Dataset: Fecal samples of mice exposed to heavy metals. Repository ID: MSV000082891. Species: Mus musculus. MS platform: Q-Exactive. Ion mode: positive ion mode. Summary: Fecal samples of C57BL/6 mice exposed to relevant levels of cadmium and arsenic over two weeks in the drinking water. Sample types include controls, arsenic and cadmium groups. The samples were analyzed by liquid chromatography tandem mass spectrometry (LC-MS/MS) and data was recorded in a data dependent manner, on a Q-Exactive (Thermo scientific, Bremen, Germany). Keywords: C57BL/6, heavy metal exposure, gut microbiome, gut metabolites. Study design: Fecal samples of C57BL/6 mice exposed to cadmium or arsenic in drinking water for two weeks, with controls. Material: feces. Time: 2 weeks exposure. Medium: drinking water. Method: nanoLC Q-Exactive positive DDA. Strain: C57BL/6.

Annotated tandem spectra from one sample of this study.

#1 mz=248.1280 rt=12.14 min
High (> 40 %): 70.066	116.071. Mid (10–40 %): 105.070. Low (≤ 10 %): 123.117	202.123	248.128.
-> Level 2: C14H17NO3 | [M+H]+ | O=C(O)C1CCCN1C(=O)CCc1ccccc1.
Peaks: 70.066: C4H8N+ pyrrolinium (proline/pyrrolidine immonium) | 105.070: C8H9+ | 116.071: C5H10NO2+ | 202.123: C13H16NO+ | 248.128: C14H18NO3+ precursor

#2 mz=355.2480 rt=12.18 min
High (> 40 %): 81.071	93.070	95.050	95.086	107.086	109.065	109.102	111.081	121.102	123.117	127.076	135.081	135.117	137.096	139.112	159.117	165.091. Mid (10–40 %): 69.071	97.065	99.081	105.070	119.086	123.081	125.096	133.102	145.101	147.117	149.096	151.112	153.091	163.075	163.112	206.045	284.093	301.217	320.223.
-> Likely formula C20H34O5 ([M+H]+, ion C20H35O5+). Estimated probability 0.71.
Peaks: 69.071: C5H9+ | 81.071: C6H9+ | 93.070: C7H9+ | 95.050: C6H7O+ | 95.086: C7H11+ | 97.065: C6H9O+ | 99.081: C6H11O+ | 105.070: C8H9+ | 107.086: C8H11+ | 109.065: C7H9O+ | 109.102: C8H13+ | 111.081: C7H11O+ | 119.086: C9H11+ | 121.102: C9H13+ | 123.081: C8H11O+ | 123.117: C9H15+ | 125.096: C8H13O+ | 127.076: C7H11O2+ | 133.102: C10H13+ | 135.081: C9H11O+ | 135.117: C10H15+ | 137.096: C9H13O+ | 139.112: C9H15O+ | 145.101: C11H13+ | 147.117: C11H15+ | 149.096: C10H13O+ | 151.112: C10H15O+ | 153.091: C9H13O2+ | 159.117: C12H15+ | 163.075: C10H11O2+ | 163.112: C11H15O+ | 165.091: C10H13O2+ | 301.217: C20H29O2+

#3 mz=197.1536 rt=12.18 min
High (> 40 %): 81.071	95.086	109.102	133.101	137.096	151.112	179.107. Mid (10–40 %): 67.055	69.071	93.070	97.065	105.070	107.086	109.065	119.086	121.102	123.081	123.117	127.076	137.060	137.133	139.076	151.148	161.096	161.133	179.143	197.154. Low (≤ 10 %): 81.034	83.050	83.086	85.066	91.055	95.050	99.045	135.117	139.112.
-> Ion formula C12H21O2+; adduct and structure open. Estimated probability 1.00.
Peaks: 67.055: C5H7+ | 69.071: C5H9+ | 81.034: C5H5O+ | 81.071: C6H9+ | 83.050: C5H7O+ | 83.086: C6H11+ | 85.066: C5H9O+ | 91.055: C7H7+ | 93.070: C7H9+ | 95.050: C6H7O+ | 95.086: C7H11+ | 97.065: C6H9O+ | 99.045: C5H7O2+ | 105.070: C8H9+ | 107.086: C8H11+ | 109.065: C7H9O+ | 109.102: C8H13+ | 119.086: C9H11+ | 121.102: C9H13+ | 123.081: C8H11O+ | 123.117: C9H15+ | 127.076: C7H11O2+ | 133.101: C10H13+ | 135.117: C10H15+ | 137.096: C9H13O+ | 137.133: C10H17+ | 139.076: C8H11O2+ | 139.112: C9H15O+ | 151.112: C10H15O+ | 151.148: C11H19+ | 161.133: C12H17+ | 179.143: C12H19O+ | 197.154: C12H21O2+ precursor

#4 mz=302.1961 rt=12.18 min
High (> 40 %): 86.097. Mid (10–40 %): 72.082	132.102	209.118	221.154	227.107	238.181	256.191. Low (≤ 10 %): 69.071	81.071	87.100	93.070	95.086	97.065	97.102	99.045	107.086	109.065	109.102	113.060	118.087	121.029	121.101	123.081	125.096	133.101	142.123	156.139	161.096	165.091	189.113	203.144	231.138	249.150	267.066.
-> Likely formula C15H27NO5 ([M+H]+, ion C15H28NO5+). Likely class: Carboxylic acids and derivatives. Estimated probability 0.94.
Peaks: 69.071: C5H9+ | 72.082: C4H10N+ | 86.097: C5H12N+ | 95.086: C7H11+ | 97.065: C6H9O+ | 97.102: C7H13+ | 99.045: C5H7O2+ | 107.086: C8H11+ | 113.060: C6H9O2+ | 118.087: C5H12NO2+ | 125.096: C8H13O+ | 132.102: C6H14NO2+ | 142.123: C8H16NO+ | 161.096: C11H13O+ | 203.144: C14H19O+ | 209.118: C12H17O3+ | 221.154: C14H21O2+ | 238.181: C14H24NO2+ | 249.150: C15H21O3+ | 256.191: C14H26NO3+
Structure candidates for C15H27NO5 [M+H]+, most likely first: 9-[[(1S)-1-carboxy-3-methylbutyl]amino]-9-oxononanoic acid, CC(C)CC(NC(=O)CCCCCCCC(=O)O)C(=O)O (in silico), p=12% | CCC(C)C(NC(=O)CCCCCCCC(=O)O)C(=O)O (in silico), p=3% | something else, p=85%

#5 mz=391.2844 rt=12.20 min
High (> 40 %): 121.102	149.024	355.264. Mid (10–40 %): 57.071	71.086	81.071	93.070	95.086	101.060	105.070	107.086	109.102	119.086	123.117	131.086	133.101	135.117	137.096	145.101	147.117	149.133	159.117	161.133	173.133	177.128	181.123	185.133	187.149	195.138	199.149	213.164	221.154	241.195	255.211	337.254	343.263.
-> Ion formula C24H39O4+; adduct and structure open. Likely class: Steroids and steroid derivatives. Estimated probability 0.99.
Peaks: 57.071: C4H9+ | 71.086: C5H11+ | 81.071: C6H9+ | 93.070: C7H9+ | 95.086: C7H11+ | 101.060: C5H9O2+ | 105.070: C8H9+ | 107.086: C8H11+ | 109.102: C8H13+ | 119.086: C9H11+ | 121.102: C9H13+ | 123.117: C9H15+ | 131.086: C10H11+ | 133.101: C10H13+ | 135.117: C10H15+ | 137.096: C9H13O+ | 145.101: C11H13+ | 147.117: C11H15+ | 149.024: C8H5O3+ | 149.133: C11H17+ | 159.117: C12H15+ | 161.133: C12H17+ | 173.133: C13H17+ | 177.128: C12H17O+ | 181.123: C11H17O2+ | 185.133: C14H17+ | 187.149: C14H19+ | 195.138: C12H19O2+ | 199.149: C15H19+ | 213.164: C16H21+ | 221.154: C14H21O2+ | 241.195: C18H25+ | 255.211: C19H27+ | 337.254: C24H33O+ | 343.263: C23H35O2+ | 355.264: C24H35O2+

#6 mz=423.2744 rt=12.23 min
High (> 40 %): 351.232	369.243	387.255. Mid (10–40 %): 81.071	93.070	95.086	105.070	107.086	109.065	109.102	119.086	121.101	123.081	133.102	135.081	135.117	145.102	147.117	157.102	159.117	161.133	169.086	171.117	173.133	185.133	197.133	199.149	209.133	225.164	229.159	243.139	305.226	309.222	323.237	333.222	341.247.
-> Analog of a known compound (CC(CCC(=O)O)C1CCC2C3C(=O)C(O)C4CC(O)CCC4(C)C3CCC12C); mass difference +15.9949, +O. Likely C24H38O6, observed as [M+H]+. The scaffold is a hypothesis.
Peaks: 81.071: C6H9+ | 93.070: C7H9+ | 95.086: C7H11+ | 105.070: C8H9+ | 107.086: C8H11+ | 109.065: C7H9O+ | 109.102: C8H13+ | 119.086: C9H11+ | 121.101: C9H13+ | 123.081: C8H11O+ | 133.102: C10H13+ | 135.081: C9H11O+ | 135.117: C10H15+ | 145.102: C11H13+ | 147.117: C11H15+ | 157.102: C12H13+ | 159.117: C12H15+ | 161.133: C12H17+ | 171.117: C13H15+ | 173.133: C13H17+ | 185.133: C14H17+ | 197.133: C15H17+ | 199.149: C15H19+ | 225.164: C17H21+ | 229.159: C16H21O+ | 309.222: C22H29O+ | 323.237: C23H31O+ | 333.222: C24H29O+ | 341.247: C23H33O2+ | 351.232: C24H31O2+ | 369.243: C24H33O3+ | 387.255: C24H35O4+

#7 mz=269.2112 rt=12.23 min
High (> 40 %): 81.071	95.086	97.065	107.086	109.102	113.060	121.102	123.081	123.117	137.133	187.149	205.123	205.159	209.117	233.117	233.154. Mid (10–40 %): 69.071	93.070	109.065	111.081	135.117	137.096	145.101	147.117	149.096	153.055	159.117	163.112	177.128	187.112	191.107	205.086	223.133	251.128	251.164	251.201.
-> Ion formula C16H29O3+; adduct and structure open. Estimated probability 0.96.
Peaks: 69.071: C5H9+ | 81.071: C6H9+ | 93.070: C7H9+ | 95.086: C7H11+ | 97.065: C6H9O+ | 107.086: C8H11+ | 109.065: C7H9O+ | 109.102: C8H13+ | 111.081: C7H11O+ | 113.060: C6H9O2+ | 121.102: C9H13+ | 123.081: C8H11O+ | 123.117: C9H15+ | 135.117: C10H15+ | 137.096: C9H13O+ | 137.133: C10H17+ | 145.101: C11H13+ | 147.117: C11H15+ | 187.149: C14H19+ | 205.159: C14H21O+ | 251.201: C16H27O2+

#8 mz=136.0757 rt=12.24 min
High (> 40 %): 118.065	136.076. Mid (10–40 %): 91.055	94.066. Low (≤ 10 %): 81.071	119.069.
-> Ion formula C8H10NO+; adduct and structure open. Estimated probability 1.00.
Peaks: 91.055: C7H7+ | 94.066: C6H8N+ | 118.065: C8H8N+ | 136.076: C8H10NO+ precursor

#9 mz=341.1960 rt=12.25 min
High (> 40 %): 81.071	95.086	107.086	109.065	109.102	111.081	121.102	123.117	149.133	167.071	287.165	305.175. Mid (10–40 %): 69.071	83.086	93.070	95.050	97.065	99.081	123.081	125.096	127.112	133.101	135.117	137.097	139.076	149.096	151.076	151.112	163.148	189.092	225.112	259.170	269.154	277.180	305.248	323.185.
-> Ion formula C18H29O6+; adduct and structure open. Estimated probability 0.99.
Peaks: 69.071: C5H9+ | 81.071: C6H9+ | 83.086: C6H11+ | 93.070: C7H9+ | 95.050: C6H7O+ | 95.086: C7H11+ | 97.065: C6H9O+ | 99.081: C6H11O+ | 107.086: C8H11+ | 109.065: C7H9O+ | 109.102: C8H13+ | 111.081: C7H11O+ | 121.102: C9H13+ | 123.081: C8H11O+ | 123.117: C9H15+ | 125.096: C8H13O+ | 127.112: C8H15O+ | 133.101: C10H13+ | 135.117: C10H15+ | 137.097: C9H13O+ | 139.076: C8H11O2+ | 149.096: C10H13O+ | 149.133: C11H17+ | 151.076: C9H11O2+ | 151.112: C10H15O+ | 163.148: C12H19+ | 167.071: C9H11O3+ | 225.112: C12H17O4+ | 259.170: C17H23O2+ | 269.154: C18H21O2+ | 277.180: C17H25O3+ | 287.165: C18H23O3+ | 305.175: C18H25O4+ | 323.185: C18H27O5+

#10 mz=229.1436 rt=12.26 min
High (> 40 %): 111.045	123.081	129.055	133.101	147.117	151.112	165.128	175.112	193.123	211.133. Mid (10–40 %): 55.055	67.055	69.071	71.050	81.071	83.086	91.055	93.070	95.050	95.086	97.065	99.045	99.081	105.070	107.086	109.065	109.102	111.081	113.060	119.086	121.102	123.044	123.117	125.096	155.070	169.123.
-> Ion formula C12H21O4+; adduct and structure open. Estimated probability 1.00.
Peaks: 55.055: C4H7+ | 67.055: C5H7+ | 69.071: C5H9+ | 71.050: C4H7O+ | 81.071: C6H9+ | 83.086: C6H11+ | 91.055: C7H7+ | 93.070: C7H9+ | 95.050: C6H7O+ | 95.086: C7H11+ | 97.065: C6H9O+ | 99.045: C5H7O2+ | 99.081: C6H11O+ | 105.070: C8H9+ | 107.086: C8H11+ | 109.065: C7H9O+ | 109.102: C8H13+ | 111.045: C6H7O2+ | 111.081: C7H11O+ | 113.060: C6H9O2+ | 119.086: C9H11+ | 121.102: C9H13+ | 123.044: C7H7O2+ | 123.081: C8H11O+ | 123.117: C9H15+ | 125.096: C8H13O+ | 129.055: C6H9O3+ | 133.101: C10H13+ | 147.117: C11H15+ | 151.112: C10H15O+ | 155.070: C8H11O3+ | 165.128: C11H17O+ | 169.123: C10H17O2+ | 175.112: C12H15O+ | 193.123: C12H17O2+ | 211.133: C12H19O3+

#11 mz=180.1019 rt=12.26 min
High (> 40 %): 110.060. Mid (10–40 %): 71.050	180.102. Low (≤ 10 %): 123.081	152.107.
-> Likely formula C10H13NO2 ([M+H]+, ion C10H14NO2+). Estimated probability 0.99.
Peaks: 71.050: C4H7O+ | 110.060: C6H8NO+ | 152.107: C9H14NO+ | 180.102: C10H14NO2+ precursor
Structure candidates for C10H13NO2 [M+H]+, most likely first: 2-[[(2S)-oxolan-2-yl]amino]phenol, Oc1ccccc1NC1CCCO1, p=4% | N-(4-hydroxyphenyl)butanamide, CCCC(=O)Nc1ccc(O)cc1, p=4% | N-(2-hydroxyphenyl)butanamide, CCCC(=O)Nc1ccccc1O, p=3% | something else, p=89%

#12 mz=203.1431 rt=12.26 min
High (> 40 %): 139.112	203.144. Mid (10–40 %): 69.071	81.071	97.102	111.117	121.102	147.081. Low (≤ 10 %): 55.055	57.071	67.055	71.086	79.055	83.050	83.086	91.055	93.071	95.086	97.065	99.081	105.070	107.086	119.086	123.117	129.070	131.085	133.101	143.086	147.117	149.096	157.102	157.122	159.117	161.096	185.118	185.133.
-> Ion formula C14H19O+; adduct and structure open. Estimated probability 0.99.
Peaks: 55.055: C4H7+ | 57.071: C4H9+ | 67.055: C5H7+ | 69.071: C5H9+ | 71.086: C5H11+ | 79.055: C6H7+ | 81.071: C6H9+ | 83.050: C5H7O+ | 83.086: C6H11+ | 91.055: C7H7+ | 93.071: C7H9+ | 95.086: C7H11+ | 97.065: C6H9O+ | 97.102: C7H13+ | 99.081: C6H11O+ | 105.070: C8H9+ | 107.086: C8H11+ | 111.117: C8H15+ | 119.086: C9H11+ | 121.102: C9H13+ | 123.117: C9H15+ | 129.070: C10H9+ | 131.085: C10H11+ | 133.101: C10H13+ | 139.112: C9H15O+ | 143.086: C11H11+ | 147.081: C10H11O+ | 147.117: C11H15+ | 149.096: C10H13O+ | 157.102: C12H13+ | 159.117: C12H15+ | 161.096: C11H13O+ | 185.133: C14H17+ | 203.144: C14H19O+ precursor

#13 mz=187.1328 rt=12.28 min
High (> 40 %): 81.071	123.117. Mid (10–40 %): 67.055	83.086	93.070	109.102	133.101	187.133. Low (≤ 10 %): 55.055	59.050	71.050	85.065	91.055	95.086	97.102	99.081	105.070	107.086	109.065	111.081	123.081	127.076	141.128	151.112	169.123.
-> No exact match. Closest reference: 3-hydroxy-8-undecenoic acid, CCC=CCCCCC(O)CC(=O)O ([M+H]+ 201.1485), shifted by -14.0157 (-CH2). Ion C10H19O3+, neutral C10H18O3. The formula is firmer than the structure.
Peaks: 55.055: C4H7+ | 59.050: C3H7O+ | 67.055: C5H7+ | 71.050: C4H7O+ | 81.071: C6H9+ | 83.086: C6H11+ | 85.065: C5H9O+ | 91.055: C7H7+ | 93.070: C7H9+ | 95.086: C7H11+ | 97.102: C7H13+ | 105.070: C8H9+ | 107.086: C8H11+ | 109.065: C7H9O+ | 109.102: C8H13+ | 123.081: C8H11O+ | 123.117: C9H15+ | 127.076: C7H11O2+ | 133.101: C10H13+ | 141.128: C9H17O+ | 151.112: C10H15O+ | 169.123: C10H17O2+ | 187.133: C10H19O3+ precursor

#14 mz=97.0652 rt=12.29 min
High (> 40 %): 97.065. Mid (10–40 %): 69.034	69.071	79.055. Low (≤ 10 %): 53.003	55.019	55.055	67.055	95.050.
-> Ion formula C6H9O+; adduct and structure open. Estimated probability 1.00.
Peaks: 53.003: C3HO+ | 55.019: C3H3O+ | 55.055: C4H7+ | 67.055: C5H7+ | 69.034: C4H5O+ | 69.071: C5H9+ | 79.055: C6H7+ | 97.065: C6H9O+ precursor

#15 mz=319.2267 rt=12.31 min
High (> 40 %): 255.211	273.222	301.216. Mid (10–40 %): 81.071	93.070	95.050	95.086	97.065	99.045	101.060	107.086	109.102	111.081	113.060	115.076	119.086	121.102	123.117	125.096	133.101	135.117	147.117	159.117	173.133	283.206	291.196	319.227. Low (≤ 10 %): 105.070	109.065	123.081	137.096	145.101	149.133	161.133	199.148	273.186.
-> Ion formula C20H31O3+; adduct and structure open. Estimated probability 1.00.
Peaks: 81.071: C6H9+ | 93.070: C7H9+ | 95.050: C6H7O+ | 95.086: C7H11+ | 97.065: C6H9O+ | 99.045: C5H7O2+ | 101.060: C5H9O2+ | 105.070: C8H9+ | 107.086: C8H11+ | 109.065: C7H9O+ | 109.102: C8H13+ | 111.081: C7H11O+ | 113.060: C6H9O2+ | 115.076: C6H11O2+ | 119.086: C9H11+ | 121.102: C9H13+ | 123.081: C8H11O+ | 123.117: C9H15+ | 125.096: C8H13O+ | 133.101: C10H13+ | 135.117: C10H15+ | 137.096: C9H13O+ | 145.101: C11H13+ | 147.117: C11H15+ | 149.133: C11H17+ | 159.117: C12H15+ | 161.133: C12H17+ | 173.133: C13H17+ | 199.148: C15H19+ | 255.211: C19H27+ | 273.186: C18H25O2+ | 273.222: C19H29O+ | 283.206: C20H27O+ | 291.196: C18H27O3+ | 301.216: C20H29O2+ | 319.227: C20H31O3+ precursor

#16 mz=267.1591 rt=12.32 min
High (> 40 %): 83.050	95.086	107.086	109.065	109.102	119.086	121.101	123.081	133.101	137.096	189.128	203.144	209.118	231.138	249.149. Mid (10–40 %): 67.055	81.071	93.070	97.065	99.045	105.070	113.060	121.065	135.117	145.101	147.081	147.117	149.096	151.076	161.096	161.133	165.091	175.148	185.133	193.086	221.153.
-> Ion formula C15H23O4+; adduct and structure open. Estimated probability 1.00.
Peaks: 67.055: C5H7+ | 81.071: C6H9+ | 83.050: C5H7O+ | 93.070: C7H9+ | 95.086: C7H11+ | 97.065: C6H9O+ | 99.045: C5H7O2+ | 105.070: C8H9+ | 107.086: C8H11+ | 109.065: C7H9O+ | 109.102: C8H13+ | 113.060: C6H9O2+ | 119.086: C9H11+ | 121.065: C8H9O+ | 121.101: C9H13+ | 123.081: C8H11O+ | 133.101: C10H13+ | 135.117: C10H15+ | 137.096: C9H13O+ | 145.101: C11H13+ | 147.081: C10H11O+ | 147.117: C11H15+ | 149.096: C10H13O+ | 151.076: C9H11O2+ | 161.096: C11H13O+ | 161.133: C12H17+ | 165.091: C10H13O2+ | 175.148: C13H19+ | 185.133: C14H17+ | 189.128: C13H17O+ | 193.086: C11H13O3+ | 203.144: C14H19O+ | 209.118: C12H17O3+ | 221.153: C14H21O2+ | 231.138: C15H19O2+ | 249.149: C15H21O3+

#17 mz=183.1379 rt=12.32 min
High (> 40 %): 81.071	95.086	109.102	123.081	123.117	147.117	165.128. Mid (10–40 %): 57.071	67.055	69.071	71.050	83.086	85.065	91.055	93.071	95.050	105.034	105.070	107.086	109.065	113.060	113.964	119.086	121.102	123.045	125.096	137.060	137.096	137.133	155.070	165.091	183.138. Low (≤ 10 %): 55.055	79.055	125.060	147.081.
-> Ion formula C11H19O2+; adduct and structure open. Estimated probability 1.00.
Peaks: 55.055: C4H7+ | 57.071: C4H9+ | 67.055: C5H7+ | 69.071: C5H9+ | 71.050: C4H7O+ | 79.055: C6H7+ | 81.071: C6H9+ | 83.086: C6H11+ | 85.065: C5H9O+ | 91.055: C7H7+ | 93.071: C7H9+ | 95.050: C6H7O+ | 95.086: C7H11+ | 105.070: C8H9+ | 107.086: C8H11+ | 109.065: C7H9O+ | 109.102: C8H13+ | 113.060: C6H9O2+ | 119.086: C9H11+ | 121.102: C9H13+ | 123.081: C8H11O+ | 123.117: C9H15+ | 125.060: C7H9O2+ | 125.096: C8H13O+ | 137.096: C9H13O+ | 137.133: C10H17+ | 147.117: C11H15+ | 165.128: C11H17O+ | 183.138: C11H19O2+ precursor

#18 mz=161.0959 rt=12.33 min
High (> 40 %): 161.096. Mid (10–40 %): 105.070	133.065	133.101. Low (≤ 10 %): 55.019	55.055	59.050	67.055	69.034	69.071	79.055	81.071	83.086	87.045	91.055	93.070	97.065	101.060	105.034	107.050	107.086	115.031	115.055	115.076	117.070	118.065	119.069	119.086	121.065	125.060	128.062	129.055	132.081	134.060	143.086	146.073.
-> Ion formula C11H13O+; adduct and structure open. Estimated probability 1.00.
Peaks: 55.019: C3H3O+ | 55.055: C4H7+ | 67.055: C5H7+ | 69.034: C4H5O+ | 69.071: C5H9+ | 79.055: C6H7+ | 81.071: C6H9+ | 91.055: C7H7+ | 93.070: C7H9+ | 97.065: C6H9O+ | 105.034: C7H5O+ | 105.070: C8H9+ | 107.050: C7H7O+ | 107.086: C8H11+ | 115.055: C9H7+ | 117.070: C9H9+ | 119.086: C9H11+ | 121.065: C8H9O+ | 128.062: C10H8+• | 133.065: C9H9O+ | 133.101: C10H13+ | 143.086: C11H11+ | 146.073: C10H10O+• | 161.096: C11H13O+ precursor
